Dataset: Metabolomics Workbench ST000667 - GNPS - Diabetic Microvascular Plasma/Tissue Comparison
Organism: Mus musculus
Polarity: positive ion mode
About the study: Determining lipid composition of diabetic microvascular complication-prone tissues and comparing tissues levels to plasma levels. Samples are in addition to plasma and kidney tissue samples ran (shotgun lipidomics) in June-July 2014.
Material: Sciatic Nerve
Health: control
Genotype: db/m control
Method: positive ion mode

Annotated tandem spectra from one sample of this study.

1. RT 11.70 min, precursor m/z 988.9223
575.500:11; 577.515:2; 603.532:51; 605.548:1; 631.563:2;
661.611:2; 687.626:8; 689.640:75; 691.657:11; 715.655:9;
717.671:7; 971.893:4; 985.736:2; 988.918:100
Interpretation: Lipid: TG 60:2 (C63H118O6, [M+NH4]+).
Assigned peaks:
988.918: C63H122NO6+ precursor
717.671: C47H89O4+
691.657: C45H87O4+
687.626: C45H83O4+
603.532: C39H71O4+
575.500: C37H67O4+

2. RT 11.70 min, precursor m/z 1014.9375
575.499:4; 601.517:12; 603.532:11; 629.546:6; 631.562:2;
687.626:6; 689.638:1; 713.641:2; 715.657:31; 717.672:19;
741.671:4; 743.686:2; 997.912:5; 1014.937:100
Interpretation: Level 3: TG 62:3 | C65H120O6 | [M+NH4]+. Only the total of carbons and double bonds is known.
Assigned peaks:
1014.937: C65H124NO6+ precursor
997.912: C65H121O6+
741.671: C49H89O4+
717.672: C47H89O4+
715.657: C47H87O4+
713.641: C47H85O4+
687.626: C45H83O4+
629.546: C41H73O4+
603.532: C39H71O4+
601.517: C39H69O4+

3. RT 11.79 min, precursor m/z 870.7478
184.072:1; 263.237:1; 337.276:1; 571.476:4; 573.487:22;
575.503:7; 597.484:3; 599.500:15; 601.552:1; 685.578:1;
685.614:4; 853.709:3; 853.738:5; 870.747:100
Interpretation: Level 3: TG 52:5 | C55H96O6 | [M+NH4]+.
Assigned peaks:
870.747: C55H100NO6+ precursor
685.614: C45H81O4+
685.578: C44H77O5+
601.552: C40H73O3+
599.500: C39H67O4+
575.503: C37H67O4+
573.487: C37H65O4+
571.476: C37H63O4+
263.237: C18H31O+

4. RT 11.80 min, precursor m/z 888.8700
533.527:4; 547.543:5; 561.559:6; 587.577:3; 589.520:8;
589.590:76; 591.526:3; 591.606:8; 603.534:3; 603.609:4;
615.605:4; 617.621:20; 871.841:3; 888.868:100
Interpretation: C58H114NO4+ fits the precursor and fragments; [M+NH4]+ of C58H110O4. Structure not assigned.
Assigned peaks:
888.868: C58H114NO4+ precursor
617.621: C42H81O2+
615.605: C42H79O2+
603.609: C41H79O2+
591.606: C40H79O2+
589.590: C40H77O2+
561.559: C38H73O2+
547.543: C37H71O2+
533.527: C36H69O2+

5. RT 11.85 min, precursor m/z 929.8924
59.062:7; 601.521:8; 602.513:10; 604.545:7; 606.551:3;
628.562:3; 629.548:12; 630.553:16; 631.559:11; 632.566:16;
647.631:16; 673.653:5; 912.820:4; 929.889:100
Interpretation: No confident match or formula.

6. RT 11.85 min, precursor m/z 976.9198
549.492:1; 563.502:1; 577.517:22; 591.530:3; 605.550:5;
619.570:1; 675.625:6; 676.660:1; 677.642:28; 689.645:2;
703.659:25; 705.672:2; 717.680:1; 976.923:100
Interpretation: Lipid: TG 59:1 (C62H118O6, [M+NH4]+). Only the total of carbons and double bonds is known.
Assigned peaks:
976.923: C62H122NO6+ precursor
705.672: C46H89O4+
703.659: C46H87O4+
689.645: C45H85O4+
677.642: C44H85O4+
675.625: C44H83O4+
605.550: C39H73O4+
577.517: C37H69O4+
563.502: C36H67O4+

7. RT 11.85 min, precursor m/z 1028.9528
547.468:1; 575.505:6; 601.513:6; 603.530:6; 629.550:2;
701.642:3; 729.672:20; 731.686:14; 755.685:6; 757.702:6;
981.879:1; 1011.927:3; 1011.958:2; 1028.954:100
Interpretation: Ion C66H126NO6+, likely [M+NH4]+ of C66H122O6; structure open. Class: Glycerolipids.
Assigned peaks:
1028.954: C66H126NO6+ precursor
1011.927: C66H123O6+
757.702: C50H93O4+
729.672: C48H89O4+
701.642: C46H85O4+
629.550: C41H73O4+
575.505: C37H67O4+

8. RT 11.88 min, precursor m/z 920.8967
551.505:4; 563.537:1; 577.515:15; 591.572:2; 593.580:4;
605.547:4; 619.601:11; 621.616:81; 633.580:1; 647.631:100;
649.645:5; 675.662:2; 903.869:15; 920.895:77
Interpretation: Tentative composition C59H118NO5+.
Assigned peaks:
920.895: C59H118NO5+ precursor
903.869: C59H115O5+
647.631: C43H83O3+
621.616: C41H81O3+
619.601: C41H79O3+

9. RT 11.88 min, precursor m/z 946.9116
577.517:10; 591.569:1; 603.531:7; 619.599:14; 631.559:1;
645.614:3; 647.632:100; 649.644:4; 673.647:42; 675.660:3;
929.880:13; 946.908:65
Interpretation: C61H120NO5+ fits the precursor and fragments; [M+NH4]+ of C61H116O5. Structure not assigned.
Assigned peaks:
946.908: C61H120NO5+ precursor
673.647: C45H85O3+
647.632: C43H83O3+
619.599: C41H79O3+
577.517: C37H69O4+

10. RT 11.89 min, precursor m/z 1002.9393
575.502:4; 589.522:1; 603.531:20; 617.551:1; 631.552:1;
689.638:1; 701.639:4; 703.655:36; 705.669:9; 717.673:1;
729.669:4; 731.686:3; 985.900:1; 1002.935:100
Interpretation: Lipid: TG 61:2 (C64H120O6, [M+NH4]+). Sum composition; the individual chains are not resolved.
Assigned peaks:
1002.935: C64H124NO6+ precursor
703.655: C46H87O4+
617.551: C40H73O4+
603.531: C39H71O4+
589.522: C38H69O4+
575.502: C37H67O4+

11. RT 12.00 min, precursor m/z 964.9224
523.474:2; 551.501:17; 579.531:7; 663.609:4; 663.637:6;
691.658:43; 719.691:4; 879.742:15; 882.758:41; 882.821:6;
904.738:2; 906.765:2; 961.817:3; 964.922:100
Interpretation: Lipid: TG 58:0 (C61H118O6, [M+NH4]+).
Assigned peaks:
964.922: C61H122NO6+ precursor
719.691: C47H91O4+
691.658: C45H87O4+
579.531: C37H71O4+
551.501: C35H67O4+

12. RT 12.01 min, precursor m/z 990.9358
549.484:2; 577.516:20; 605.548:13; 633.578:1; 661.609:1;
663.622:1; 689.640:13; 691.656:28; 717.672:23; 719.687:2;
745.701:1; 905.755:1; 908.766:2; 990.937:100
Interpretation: Level 3: TG 60:1 | C63H120O6 | [M+NH4]+. Sum composition; the individual chains are not resolved.
Assigned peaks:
990.937: C63H124NO6+ precursor
719.687: C47H91O4+
717.672: C47H89O4+
691.656: C45H87O4+
689.640: C45H85O4+
605.548: C39H73O4+
577.516: C37H69O4+

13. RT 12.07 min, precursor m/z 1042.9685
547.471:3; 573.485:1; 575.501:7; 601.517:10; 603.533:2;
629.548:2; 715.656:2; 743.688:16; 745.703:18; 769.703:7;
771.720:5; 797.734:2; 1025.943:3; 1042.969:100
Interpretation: Tentative composition C67H128NO6+.
Assigned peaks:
1042.969: C67H128NO6+ precursor
1025.943: C67H125O6+
797.734: C53H97O4+
771.720: C51H95O4+
769.703: C51H93O4+
745.703: C49H93O4+
743.688: C49H91O4+
715.656: C47H87O4+
629.548: C41H73O4+
603.533: C39H71O4+
601.517: C39H69O4+
575.501: C37H67O4+

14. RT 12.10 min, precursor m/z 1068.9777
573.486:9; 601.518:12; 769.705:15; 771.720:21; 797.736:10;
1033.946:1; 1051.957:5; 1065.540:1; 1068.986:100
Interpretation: Ion C69H130NO6+, likely [M+NH4]+ of C69H126O6; structure open. Class: Glycerolipids.
Assigned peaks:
1068.986: C69H130NO6+ precursor
1051.957: C69H127O6+
797.736: C53H97O4+
771.720: C51H95O4+
769.705: C51H93O4+
601.518: C39H69O4+

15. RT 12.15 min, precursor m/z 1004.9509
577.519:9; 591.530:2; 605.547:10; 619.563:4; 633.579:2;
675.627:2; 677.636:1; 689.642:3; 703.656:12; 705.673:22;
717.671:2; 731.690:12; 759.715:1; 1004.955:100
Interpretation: Lipid: TG 61:1 (C64H122O6, [M+NH4]+). Sum composition; the individual chains are not resolved.
Assigned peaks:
1004.955: C64H126NO6+ precursor
731.690: C48H91O4+
705.673: C46H89O4+
703.656: C46H87O4+
689.642: C45H85O4+
675.627: C44H83O4+
633.579: C41H77O4+
619.563: C40H75O4+
605.547: C39H73O4+
577.519: C37H69O4+

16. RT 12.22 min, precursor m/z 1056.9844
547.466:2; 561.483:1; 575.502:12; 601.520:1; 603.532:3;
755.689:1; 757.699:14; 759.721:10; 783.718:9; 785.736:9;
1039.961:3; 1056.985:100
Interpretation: Ion formula C68H130NO6+; adduct and structure open. Class: Glycerolipids.
Assigned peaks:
1056.985: C68H130NO6+ precursor
1039.961: C68H127O6+
785.736: C52H97O4+
783.718: C52H95O4+
759.721: C50H95O4+
757.699: C49H91NO4+•
755.689: C50H91O4+
603.532: C39H71O4+
601.520: C39H69O4+

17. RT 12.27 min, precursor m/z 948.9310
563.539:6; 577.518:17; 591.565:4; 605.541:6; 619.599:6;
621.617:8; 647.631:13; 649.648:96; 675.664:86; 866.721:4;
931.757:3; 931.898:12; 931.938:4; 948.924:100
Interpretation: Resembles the [M+NH4]+ spectrum of TG O-58:2 (m/z 946.9161); the precursor differs by +H2. That gives C61H118O5 ([M+NH4]+). Probably two more hydrogens (a reduced form); the site is not known. The scaffold is a hypothesis.
Assigned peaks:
948.924: C61H122NO5+ precursor
675.664: C45H87O3+
647.631: C43H83O3+
621.617: C41H81O3+
619.599: C41H79O3+
563.539: C37H71O3+

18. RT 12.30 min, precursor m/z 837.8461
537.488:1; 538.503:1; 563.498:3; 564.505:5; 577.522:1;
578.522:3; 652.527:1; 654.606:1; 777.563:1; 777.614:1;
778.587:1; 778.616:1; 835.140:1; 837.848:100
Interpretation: No annotation.

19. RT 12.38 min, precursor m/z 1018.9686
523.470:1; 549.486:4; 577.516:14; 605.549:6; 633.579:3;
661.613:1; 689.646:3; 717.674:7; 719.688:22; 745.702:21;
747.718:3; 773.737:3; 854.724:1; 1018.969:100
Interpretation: [M+NH4]+ of TG 62:1, C65H124O6 (rule-based lipid annotation). Only the total of carbons and double bonds is known.
Assigned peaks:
1018.969: C65H128NO6+ precursor
773.737: C51H97O4+
747.718: C49H95O4+
745.702: C49H93O4+
719.688: C47H91O4+
717.674: C47H89O4+
689.646: C45H85O4+
633.579: C41H77O4+
605.549: C39H73O4+
577.516: C37H69O4+

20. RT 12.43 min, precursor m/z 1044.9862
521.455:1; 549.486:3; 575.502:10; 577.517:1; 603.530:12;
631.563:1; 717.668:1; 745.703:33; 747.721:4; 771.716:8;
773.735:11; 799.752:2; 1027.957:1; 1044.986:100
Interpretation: Tentative composition C67H130NO6+.
Assigned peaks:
1044.986: C67H130NO6+ precursor
799.752: C53H99O4+
773.735: C51H97O4+
747.721: C49H95O4+
745.703: C49H93O4+
577.517: C37H69O4+
575.502: C37H67O4+

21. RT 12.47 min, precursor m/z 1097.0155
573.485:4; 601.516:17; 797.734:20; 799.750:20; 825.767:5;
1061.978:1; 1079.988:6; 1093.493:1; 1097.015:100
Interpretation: Ion C71H134NO6+, likely [M+NH4]+ of C71H130O6; structure open. Class: Glycerolipids.
Assigned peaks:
1097.015: C71H134NO6+ precursor
1079.988: C71H131O6+
825.767: C55H101O4+
799.750: C53H99O4+
797.734: C53H97O4+

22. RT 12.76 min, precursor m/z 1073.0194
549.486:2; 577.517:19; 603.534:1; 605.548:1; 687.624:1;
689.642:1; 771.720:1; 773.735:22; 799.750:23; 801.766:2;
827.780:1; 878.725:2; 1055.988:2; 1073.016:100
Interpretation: Tentative composition C69H134NO6+.
Assigned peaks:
1073.016: C69H134NO6+ precursor
1055.988: C69H131O6+
827.780: C55H103O4+
801.766: C53H101O4+
799.750: C53H99O4+
773.735: C51H97O4+
771.720: C51H95O4+
605.548: C39H73O4+

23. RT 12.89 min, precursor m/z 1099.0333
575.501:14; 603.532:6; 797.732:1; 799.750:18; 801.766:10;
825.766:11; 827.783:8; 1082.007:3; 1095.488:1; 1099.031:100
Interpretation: Ion C71H136NO6+, likely [M+NH4]+ of C71H132O6; structure open. Class: Glycerolipids.
Assigned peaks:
1099.031: C71H136NO6+ precursor
1082.007: C71H133O6+
827.783: C55H103O4+
825.766: C55H101O4+
801.766: C53H101O4+
799.750: C53H99O4+

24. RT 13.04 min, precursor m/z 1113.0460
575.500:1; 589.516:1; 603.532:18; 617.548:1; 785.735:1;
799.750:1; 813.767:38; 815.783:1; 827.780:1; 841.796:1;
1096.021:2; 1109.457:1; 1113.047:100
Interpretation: Ion C72H138NO6+, likely [M+NH4]+ of C72H134O6; structure open. Class: Glycerolipids.
Assigned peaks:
1113.047: C72H138NO6+ precursor
1096.021: C72H135O6+
813.767: C54H101O4+

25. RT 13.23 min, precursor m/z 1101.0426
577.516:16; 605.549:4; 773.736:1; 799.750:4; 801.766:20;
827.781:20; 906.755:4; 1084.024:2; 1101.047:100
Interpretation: Tentative composition C71H138NO6+.
Assigned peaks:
1101.047: C71H138NO6+ precursor
1084.024: C71H135O6+
827.781: C55H103O4+
801.766: C53H101O4+
799.750: C53H99O4+
773.736: C51H97O4+

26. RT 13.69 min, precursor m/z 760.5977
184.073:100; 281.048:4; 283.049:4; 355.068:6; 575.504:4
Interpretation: No annotation.

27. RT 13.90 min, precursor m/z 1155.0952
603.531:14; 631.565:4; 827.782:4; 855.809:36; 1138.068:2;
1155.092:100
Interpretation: Ion formula C75H144NO6+; adduct and structure open. Class: Glycerolipids.
Assigned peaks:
1155.092: C75H144NO6+ precursor
1138.068: C75H141O6+
855.809: C56H105NO4+•
827.782: C55H103O4+

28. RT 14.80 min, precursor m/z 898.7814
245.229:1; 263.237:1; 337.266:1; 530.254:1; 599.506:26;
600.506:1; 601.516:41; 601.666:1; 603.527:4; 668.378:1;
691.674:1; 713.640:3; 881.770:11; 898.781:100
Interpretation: [M+NH4]+ of TG 54:5, C57H100O6 (rule-based lipid annotation).
Assigned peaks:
898.781: C57H104NO6+ precursor
713.640: C47H85O4+
601.516: C39H69O4+
599.506: C39H67O4+

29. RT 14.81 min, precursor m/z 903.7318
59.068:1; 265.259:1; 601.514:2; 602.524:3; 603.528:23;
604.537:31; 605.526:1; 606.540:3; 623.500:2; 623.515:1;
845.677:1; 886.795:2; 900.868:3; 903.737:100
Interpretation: Tentative composition C57H100NaO6+.
Assigned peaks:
903.737: C57H100NaO6+ precursor
601.514: C37H70NaO4+

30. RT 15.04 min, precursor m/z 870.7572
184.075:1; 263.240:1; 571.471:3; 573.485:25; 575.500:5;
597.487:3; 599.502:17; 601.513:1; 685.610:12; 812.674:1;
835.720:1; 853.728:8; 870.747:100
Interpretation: Unassigned.

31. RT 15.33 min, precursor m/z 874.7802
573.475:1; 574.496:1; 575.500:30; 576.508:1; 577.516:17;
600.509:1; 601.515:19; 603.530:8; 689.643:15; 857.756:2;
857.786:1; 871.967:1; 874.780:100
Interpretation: Lipid: TG 52:3 (C55H100O6, [M+NH4]+). Only the total of carbons and double bonds is known.
Assigned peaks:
874.780: C55H104NO6+ precursor
857.756: C55H101O6+
689.643: C45H85O4+
601.515: C39H69O4+
577.516: C37H69O4+
575.500: C37H67O4+

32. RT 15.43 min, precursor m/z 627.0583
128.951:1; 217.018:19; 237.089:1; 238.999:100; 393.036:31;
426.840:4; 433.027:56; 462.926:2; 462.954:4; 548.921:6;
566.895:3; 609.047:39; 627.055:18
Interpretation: Formula only (level 4): C17H20F2N2O21, [M+H]+.
Assigned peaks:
627.055: C17H21F2N2O21+ precursor
609.047: C17H19F2N2O20+

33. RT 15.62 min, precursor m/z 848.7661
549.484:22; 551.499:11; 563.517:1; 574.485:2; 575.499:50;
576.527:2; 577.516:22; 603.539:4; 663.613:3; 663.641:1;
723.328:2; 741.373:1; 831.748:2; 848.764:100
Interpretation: Lipid: TG 50:2 (C53H98O6, [M+NH4]+). Only the total of carbons and double bonds is known.
Assigned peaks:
848.764: C53H102NO6+ precursor
831.748: C53H99O6+
577.516: C37H69O4+
549.484: C35H65O4+
